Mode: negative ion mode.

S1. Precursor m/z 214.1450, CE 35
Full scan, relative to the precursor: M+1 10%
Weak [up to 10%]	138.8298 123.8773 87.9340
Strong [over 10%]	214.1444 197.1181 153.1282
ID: Composition C11H20NO3-; not identified further. Likely class: Carboxylic acids and derivatives. (p = 0.98). Retention 6.1 min.
Assigned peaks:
153.1282 = C10H17O- (CH3NO2 lost)
197.1181 = C11H17O3- (NH3 lost)
214.1444 = C11H20NO3- (precursor)

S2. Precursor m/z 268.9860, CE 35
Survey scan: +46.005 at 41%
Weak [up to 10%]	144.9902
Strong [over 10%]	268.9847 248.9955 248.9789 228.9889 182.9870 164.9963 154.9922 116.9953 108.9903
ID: No annotation. Retention 11.8 min.

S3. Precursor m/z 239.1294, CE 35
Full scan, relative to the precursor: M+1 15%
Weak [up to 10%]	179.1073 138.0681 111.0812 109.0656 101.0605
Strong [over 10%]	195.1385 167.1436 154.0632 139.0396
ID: Likely formula C13H20O4 ([M-H]-, ion C13H19O4-). (p = 0.98). Retention 8.0 min.
Assigned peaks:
101.0605 = C5H9O2-
109.0656 = C7H9O-
111.0812 = C7H11O-
139.0396 = C7H7O3-
154.0632 = C8H10O3-•
167.1436 = C11H19O- (C2O3 lost)
179.1073 = C11H15O2- (C2H4O2 lost)
195.1385 = C12H19O2- (CO2 lost)
Possible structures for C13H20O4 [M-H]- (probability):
CC(C)CC(=O)C1=C(O)C(CC(C)C)OC1=O: 0.07
CC(C)(C)C(=O)C1(O)OC(=O)C=C1C(C)(C)C (in silico): 0.07
other: 0.86

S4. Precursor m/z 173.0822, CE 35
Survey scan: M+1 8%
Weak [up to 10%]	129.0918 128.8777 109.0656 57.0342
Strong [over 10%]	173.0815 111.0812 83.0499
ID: Suberic acid, C8H14O4, [M-H]-, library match (level 2). SMILES O=C(O)CCCCCCC(=O)O In shorthand, FA 8:1;O2. (Lipids and lipid-like molecules / Fatty Acyls). Retention 5.4 min.
Assigned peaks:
57.0342 = C3H5O-
83.0499 = C5H7O- (C3H6O3 lost)
109.0656 = C7H9O- (CH2O2 + H2O lost)
111.0812 = C7H11O- (CH2O3 lost)
129.0918 = C7H13O2- (CO2 lost)
173.0815 = C8H13O4- (precursor)

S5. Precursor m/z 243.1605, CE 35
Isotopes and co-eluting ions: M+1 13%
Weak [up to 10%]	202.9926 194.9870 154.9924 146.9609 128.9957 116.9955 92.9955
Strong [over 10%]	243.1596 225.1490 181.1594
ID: Likely formula C13H24O4 ([M-H]-, ion C13H23O4-). Likely class: Fatty Acyls. (p = 1.00). Retention 7.4 min.
Assigned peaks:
181.1594 = C12H21O- (CH2O3 lost)
225.1490 = C13H21O3- (H2O lost)
243.1596 = C13H23O4- (precursor)
Possible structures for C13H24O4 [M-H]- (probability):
Brassylic acid, O=C(O)CCCCCCCCCCCC(=O)O: 0.15
other: 0.85

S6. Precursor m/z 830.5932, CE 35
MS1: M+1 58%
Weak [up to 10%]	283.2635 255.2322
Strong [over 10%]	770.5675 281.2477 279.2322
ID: PC 18:1_18:1, C44H84NO8P, [M+HCOO]-; phosphatidylcholine by its class-specific fragments. Double-bond positions are not determined. Retention 8.8 min.
Assigned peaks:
255.2322 = C16H31O2-
279.2322 = C18H31O2-
281.2477 = C18H33O2-
283.2635 = C18H35O2-
770.5675 = C43H81NO8P- (C2H4O2 lost)

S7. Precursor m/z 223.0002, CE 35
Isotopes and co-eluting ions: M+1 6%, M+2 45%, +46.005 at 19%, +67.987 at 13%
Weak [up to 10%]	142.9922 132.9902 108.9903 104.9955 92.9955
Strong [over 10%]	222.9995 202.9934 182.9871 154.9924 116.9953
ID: Likely formula C6H3F7O ([M-H]-, ion C6H2F7O-). (p = 0.92). Retention 7.1 min.
Assigned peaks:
92.9955 = C3F3-
104.9955 = C4F3-
108.9903 = C3F3O-
116.9953 = C5F3-
142.9922 = C4F5- (C2H2F2O lost)
202.9934 = C6HF6O- (HF lost)
222.9995 = C6H2F7O- (precursor)

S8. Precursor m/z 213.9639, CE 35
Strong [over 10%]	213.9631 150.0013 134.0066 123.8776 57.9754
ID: Likely formula C7H5NO3S2 ([M-H]-, ion C7H4NO3S2-). (p = 0.99). Retention 5.4 min.
Assigned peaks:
57.9754 = CNS-
134.0066 = C7H4NS- (SO3 lost)
150.0013 = C7H4NOS- (O2S lost)
213.9631 = C7H4NO3S2- (precursor)
Possible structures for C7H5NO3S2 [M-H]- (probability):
2-Benzothiazolesulfonic acid, O=S(=O)(O)c1nc2ccccc2s1: 0.25
other: 0.75

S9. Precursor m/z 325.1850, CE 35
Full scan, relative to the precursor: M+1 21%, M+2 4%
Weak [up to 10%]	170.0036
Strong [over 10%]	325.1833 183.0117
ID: Likely formula C18H30O3S ([M-H]-, ion C18H29O3S-). Likely class: Benzene and substituted derivatives. (p = 0.99). Retention 11.0 min.
Assigned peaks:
183.0117 = C8H7O3S-
325.1833 = C18H29O3S- (precursor)
Possible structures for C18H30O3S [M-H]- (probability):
4-dodecan-3-ylbenzenesulfonic acid, CCCCCCCCCC(CC)c1ccc(S(=O)(=O)O)cc1: 0.17
4-dodecan-6-ylbenzenesulfonic acid, CCCCCCC(CCCCC)c1ccc(S(=O)(=O)O)cc1: 0.12
4-dodecan-2-ylbenzenesulfonic acid, CCCCCCCCCCC(C)c1ccc(S(=O)(=O)O)cc1: 0.06
Dodecylbenzenesulfonic acid, CCCCCCCCCCCCc1ccc(S(=O)(=O)O)cc1: 0.05
other: 0.60

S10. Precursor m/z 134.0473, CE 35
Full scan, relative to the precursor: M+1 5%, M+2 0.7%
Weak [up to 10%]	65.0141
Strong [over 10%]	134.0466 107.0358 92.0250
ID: Composition C5H4N5-; not identified further. (p = 1.00). Retention 12.9 min.
Assigned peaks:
65.0141 = C3HN2- (C2H3N3 lost)
92.0250 = C4H2N3- (CH2N2 lost)
107.0358 = C4H3N4- (HCN lost)
134.0466 = C5H4N5- (precursor)

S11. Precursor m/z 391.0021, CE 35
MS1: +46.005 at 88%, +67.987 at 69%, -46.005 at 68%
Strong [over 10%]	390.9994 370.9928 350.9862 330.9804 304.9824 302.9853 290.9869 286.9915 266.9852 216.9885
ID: No annotation. Retention 8.6 min.

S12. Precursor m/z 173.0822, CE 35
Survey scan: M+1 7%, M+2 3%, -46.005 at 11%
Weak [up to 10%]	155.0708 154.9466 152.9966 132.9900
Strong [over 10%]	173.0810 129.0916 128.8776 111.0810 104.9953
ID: Composition C8H13O4-; not identified further. Likely class: Fatty Acyls. (p = 1.00). Retention 5.8 min.
Assigned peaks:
111.0810 = C7H11O- (CH2O3 lost)
129.0916 = C7H13O2- (CO2 lost)
155.0708 = C8H11O3- (H2O lost)
173.0810 = C8H13O4- (precursor)

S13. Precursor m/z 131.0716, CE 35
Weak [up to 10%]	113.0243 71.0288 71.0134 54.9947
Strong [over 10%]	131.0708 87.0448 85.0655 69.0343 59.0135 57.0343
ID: Composition C6H11O3-; not identified further. (p = 1.00). Retention 5.4 min.
Assigned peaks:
57.0343 = C3H5O- (C3H6O2 lost)
59.0135 = C2H3O2- (C4H8O lost)
69.0343 = C4H5O- (C2H6O2 lost)
71.0134 = C3H3O2- (C3H8O lost)
85.0655 = C5H9O- (CH2O2 lost)
87.0448 = C4H7O2- (C2H4O lost)
131.0708 = C6H11O3- (precursor)

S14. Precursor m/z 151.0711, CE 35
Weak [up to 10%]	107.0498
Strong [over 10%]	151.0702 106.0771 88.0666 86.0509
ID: No confident match or formula. Retention 7.1 min.

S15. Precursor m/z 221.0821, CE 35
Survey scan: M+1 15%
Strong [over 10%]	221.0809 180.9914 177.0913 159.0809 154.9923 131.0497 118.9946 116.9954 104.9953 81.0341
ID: Likely formula C12H14O4 ([M-H]-, ion C12H13O4-). (p = 0.98). Retention 6.0 min.
Assigned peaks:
81.0341 = C5H5O-
131.0497 = C9H7O- (C3H6O3 lost)
159.0809 = C11H11O- (CH2O3 lost)
177.0913 = C11H13O2- (CO2 lost)
221.0809 = C12H13O4- (precursor)

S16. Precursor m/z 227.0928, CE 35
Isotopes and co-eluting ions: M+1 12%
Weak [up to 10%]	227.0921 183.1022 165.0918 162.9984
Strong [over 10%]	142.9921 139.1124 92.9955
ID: Likely formula C11H16O5 ([M-H]-, ion C11H15O5-). (p = 0.99). Retention 6.1 min.
Assigned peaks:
139.1124 = C9H15O- (C2O4 lost)
165.0918 = C10H13O2- (CH2O3 lost)
183.1022 = C10H15O3- (CO2 lost)
227.0921 = C11H15O5- (precursor)
Possible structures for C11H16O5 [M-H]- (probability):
CC1=CC(=O)OC1(O)CCC(C)CC(=O)O: 0.07
other: 0.93

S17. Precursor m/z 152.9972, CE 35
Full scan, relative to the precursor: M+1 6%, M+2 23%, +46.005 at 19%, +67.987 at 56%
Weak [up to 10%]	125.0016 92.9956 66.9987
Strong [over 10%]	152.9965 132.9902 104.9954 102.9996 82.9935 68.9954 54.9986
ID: Composition C5HF4O-; not identified further. (p = 0.97). Retention 6.9 min.
Assigned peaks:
54.9986 = C3F- (C2HF3O lost)
66.9987 = C4F- (CHF3O lost)
68.9954 = CF3- (C4HFO lost)
82.9935 = C4FO- (CHF3 lost)
92.9956 = C3F3- (C2HFO lost)
102.9996 = C4HF2O- (CF2 lost)
104.9954 = C4F3- (CHFO lost)
125.0016 = C4HF4- (CO lost)
132.9902 = C5F3O- (HF lost)
152.9965 = C5HF4O- (precursor)

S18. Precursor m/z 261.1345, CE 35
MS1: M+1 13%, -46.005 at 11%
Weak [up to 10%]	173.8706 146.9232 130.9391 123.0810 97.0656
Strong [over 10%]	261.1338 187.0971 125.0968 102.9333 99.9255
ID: Composition C12H21O6-; not identified further. Likely class: Hydroxy acids and derivatives. (p = 1.00). Retention 5.6 min.
Assigned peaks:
97.0656 = C6H9O-
123.0810 = C8H11O-
125.0968 = C8H13O-
187.0971 = C9H15O4- (C3H6O2 lost)
261.1338 = C12H21O6- (precursor)

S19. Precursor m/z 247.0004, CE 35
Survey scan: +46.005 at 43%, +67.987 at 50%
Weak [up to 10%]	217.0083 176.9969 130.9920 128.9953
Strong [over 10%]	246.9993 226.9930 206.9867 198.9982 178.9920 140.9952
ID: Likely formula C8H3F7O ([M-H]-, ion C8H2F7O-). (p = 0.92). Retention 7.9 min.
Assigned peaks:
176.9969 = C7HF4O- (CHF3 lost)
178.9920 = C7F5- (CH2F2O lost)
198.9982 = C7HF6- (CHFO lost)
226.9930 = C8HF6O- (HF lost)
246.9993 = C8H2F7O- (precursor)
Possible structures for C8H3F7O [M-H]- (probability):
4-fluoro-3,5-bis(trifluoromethyl)phenol, Oc1cc(C(F)(F)F)c(F)c(C(F)(F)F)c1: 0.10
2-fluoro-3,5-bis(trifluoromethyl)phenol, Oc1cc(C(F)(F)F)cc(C(F)(F)F)c1F: 0.08
3-fluoro-4,5-bis(trifluoromethyl)phenol, Oc1cc(F)c(C(F)(F)F)c(C(F)(F)F)c1: 0.07
2-fluoro-3,4-bis(trifluoromethyl)phenol, Oc1ccc(C(F)(F)F)c(C(F)(F)F)c1F: 0.04
3-fluoro-2,5-bis(trifluoromethyl)phenol, Oc1cc(C(F)(F)F)cc(F)c1C(F)(F)F: 0.04
other: 0.67

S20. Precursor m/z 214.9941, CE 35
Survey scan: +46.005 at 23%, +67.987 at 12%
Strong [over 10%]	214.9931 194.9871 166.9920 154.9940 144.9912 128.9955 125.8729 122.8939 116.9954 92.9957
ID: Likely formula C7H2F6O ([M-H]-, ion C7HF6O-). Likely class: Benzene and substituted derivatives. (p = 0.94). Retention 6.4 min.
Assigned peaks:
92.9957 = C3F3-
116.9954 = C5F3- (C2HF3O lost)
166.9920 = C6F5- (CHFO lost)
194.9871 = C7F5O- (HF lost)
214.9931 = C7HF6O- (precursor)
Possible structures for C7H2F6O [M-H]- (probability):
4-(difluoromethyl)-2,3,5,6-tetrafluorophenol, Oc1c(F)c(F)c(C(F)F)c(F)c1F: 0.16
2,3,6-trifluoro-4-(trifluoromethyl)phenol, Oc1c(F)cc(C(F)(F)F)c(F)c1F: 0.13
2-(difluoromethyl)-3,4,5,6-tetrafluorophenol, Oc1c(F)c(F)c(F)c(F)c1C(F)F: 0.04
2,3,6-trifluoro-5-(trifluoromethyl)phenol, Oc1c(F)c(F)cc(C(F)(F)F)c1F: 0.04
2,3,4-trifluoro-5-(trifluoromethyl)phenol, Oc1cc(C(F)(F)F)c(F)c(F)c1F: 0.04
other: 0.59

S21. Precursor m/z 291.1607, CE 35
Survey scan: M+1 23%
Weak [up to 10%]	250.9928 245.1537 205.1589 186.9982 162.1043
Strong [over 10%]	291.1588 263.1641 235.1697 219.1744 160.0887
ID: Composition C17H23O4-; not identified further. (p = 0.99). Retention 8.5 min.
Assigned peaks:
160.0887 = C11H12O-•
205.1589 = C14H21O- (C3H2O3 lost)
219.1744 = C15H23O- (C2O3 lost)
235.1697 = C15H23O2- (C2O2 lost)
245.1537 = C16H21O2- (CH2O2 lost)
263.1641 = C16H23O3- (CO lost)
291.1588 = C17H23O4- (precursor)

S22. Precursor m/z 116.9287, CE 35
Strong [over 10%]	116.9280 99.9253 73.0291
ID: No annotation. Retention 6.6 min.

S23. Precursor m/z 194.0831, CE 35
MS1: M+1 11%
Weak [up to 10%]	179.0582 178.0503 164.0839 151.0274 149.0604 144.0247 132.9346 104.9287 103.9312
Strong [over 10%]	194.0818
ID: Likely formula C10H13NO3 ([M-H]-, ion C10H12NO3-). (p = 0.97). Retention 8.1 min.
Assigned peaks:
149.0604 = C9H9O2- (CH3NO lost)
151.0274 = C7H5NO3-•
178.0503 = C9H8NO3- (CH4 lost)
179.0582 = C9H9NO3-•
194.0818 = C10H12NO3- (precursor)
Possible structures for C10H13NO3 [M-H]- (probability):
2-tert-butyl-4-nitrophenol, CC(C)(C)c1cc([N+](=O)[O-])ccc1O: 0.15
other: 0.85

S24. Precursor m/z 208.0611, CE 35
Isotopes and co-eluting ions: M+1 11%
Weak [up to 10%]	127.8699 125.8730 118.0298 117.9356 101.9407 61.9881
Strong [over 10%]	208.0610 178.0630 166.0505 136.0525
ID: Composition C10H10NO4-; not identified further. (p = 0.93). Retention 7.2 min.
Assigned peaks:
118.0298 = C7H4NO- (C3H6O3 lost)
136.0525 = C8H8O2-•
166.0505 = C8H8NO3- (C2H2O lost)
208.0610 = C10H10NO4- (precursor)

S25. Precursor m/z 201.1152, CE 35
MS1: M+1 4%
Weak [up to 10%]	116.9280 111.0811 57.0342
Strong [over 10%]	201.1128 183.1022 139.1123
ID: Likely formula C10H18O4 ([M-H]-, ion C10H17O4-). (p = 0.90). Retention 6.3 min.
Assigned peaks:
57.0342 = C3H5O-
111.0811 = C7H11O- (C3H6O3 lost)
139.1123 = C9H15O- (CH2O3 lost)
183.1022 = C10H15O3- (H2O lost)
201.1128 = C10H17O4- (precursor)
Possible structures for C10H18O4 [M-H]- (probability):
Sebacic acid, O=C(O)CCCCCCCCC(=O)O: 0.16
other: 0.84

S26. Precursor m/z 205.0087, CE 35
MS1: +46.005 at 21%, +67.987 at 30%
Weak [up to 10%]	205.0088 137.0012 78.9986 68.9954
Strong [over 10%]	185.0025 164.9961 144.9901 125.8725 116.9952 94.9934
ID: Composition C6H3F6O-; not identified further. (p = 0.93). Retention 6.7 min.
Assigned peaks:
68.9954 = CF3-
116.9952 = C5F3- (CH3F3O lost)
137.0012 = C5HF4- (CH2F2O lost)
185.0025 = C6H2F5O- (HF lost)
205.0088 = C6H3F6O- (precursor)

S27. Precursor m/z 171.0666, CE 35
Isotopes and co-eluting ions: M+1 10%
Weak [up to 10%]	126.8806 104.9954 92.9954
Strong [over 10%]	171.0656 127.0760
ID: Likely formula C8H12O4 ([M-H]-, ion C8H11O4-). (p = 0.99). Retention 5.7 min.
Assigned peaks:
127.0760 = C7H11O2- (CO2 lost)
171.0656 = C8H11O4- (precursor)
Possible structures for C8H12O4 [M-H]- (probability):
1,4-Cyclohexanedicarboxylic acid, O=C(O)C1CCC(C(=O)O)CC1: 0.30
1,3-Cyclohexanedicarboxylic acid, O=C(O)C1CCCC(C(=O)O)C1: 0.06
cyclohexane-1,1-dicarboxylic acid, O=C(O)C1(C(=O)O)CCCCC1: 0.05
1,2-Cyclohexanedicarboxylic acid, O=C(O)C1CCCCC1C(=O)O: 0.04
other: 0.55

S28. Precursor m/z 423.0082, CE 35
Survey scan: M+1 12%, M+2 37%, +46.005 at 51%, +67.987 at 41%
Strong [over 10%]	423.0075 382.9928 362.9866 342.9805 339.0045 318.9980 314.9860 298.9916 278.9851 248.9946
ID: Unknown. Retention 9.1 min.

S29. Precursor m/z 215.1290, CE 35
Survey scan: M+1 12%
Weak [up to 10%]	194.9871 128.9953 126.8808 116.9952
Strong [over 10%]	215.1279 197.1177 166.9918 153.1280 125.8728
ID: Likely formula C11H20O4 ([M-H]-, ion C11H19O4-). Likely class: Fatty Acyls. (p = 0.99). Retention 6.7 min.
Assigned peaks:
153.1280 = C10H17O- (CH2O3 lost)
197.1177 = C11H17O3- (H2O lost)
215.1279 = C11H19O4- (precursor)
Possible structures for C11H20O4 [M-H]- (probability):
Undecanedioic acid, O=C(O)CCCCCCCCCC(=O)O: 0.29
other: 0.71

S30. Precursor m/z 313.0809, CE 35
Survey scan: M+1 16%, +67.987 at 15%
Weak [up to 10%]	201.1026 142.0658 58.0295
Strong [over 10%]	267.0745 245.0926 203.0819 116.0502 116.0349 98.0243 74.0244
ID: Composition C14H14N2NaO5-; not identified further. Likely class: Carboxylic acids and derivatives. This ion alone may not settle the call. (p = 0.95). Retention 5.7 min.
Assigned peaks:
58.0295 = C2H4NO-
74.0244 = C2H4NO2-
98.0243 = C4H4NO2-
116.0349 = C4H6NO3-
116.0502 = C8H6N-
142.0658 = C10H8N-
201.1026 = C12H13N2O-
203.0819 = C11H11N2O2-
245.0926 = C13H13N2O3- (CHNaO2 lost)
267.0745 = C13H12N2NaO3- (CH2O2 lost)

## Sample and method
Organism: Homo sapiens
MS platform: Thermo Orbitrap Fusion Lumos Tribrid
Preparation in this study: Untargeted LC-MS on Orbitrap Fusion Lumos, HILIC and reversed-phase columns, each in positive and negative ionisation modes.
Sample metadata: method: reversed-phase negative mode; clinical group: leukemia; material: pre-infusion CD19 CAR-T cells; outcome: Long term responders; sample source: CAR-T cells
Title: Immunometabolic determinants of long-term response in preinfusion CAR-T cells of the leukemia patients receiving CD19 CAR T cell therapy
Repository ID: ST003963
